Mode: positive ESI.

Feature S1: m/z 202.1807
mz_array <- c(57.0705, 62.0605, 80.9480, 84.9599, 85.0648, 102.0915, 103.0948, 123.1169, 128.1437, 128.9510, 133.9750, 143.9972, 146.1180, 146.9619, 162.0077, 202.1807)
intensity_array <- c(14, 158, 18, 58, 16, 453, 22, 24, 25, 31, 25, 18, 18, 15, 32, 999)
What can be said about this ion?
[M+H]+ of C11H23NO2. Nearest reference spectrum 4-Hydroxy-1-(2-hydroxyethyl)-2,2,6,6-tetramethylpiperidine, C1C(O)CC(C)(C)N(CCO)C1(C)C; the fit is partial, so an isomer is as likely. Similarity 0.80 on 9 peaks. Retention 17 s.
Peak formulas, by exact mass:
202.1807: C11H24NO2+ precursor
146.1180: C7H16NO2+
123.1169: C9H15+
102.0915: C5H12NO+
85.0648: C5H9O+
62.0605: C2H8NO+
57.0705: C4H9+

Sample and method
MS platform: Q Exactive
Sample metadata: run type: blank
Project: U19 T1000 Serum Untargeted Metabolomics
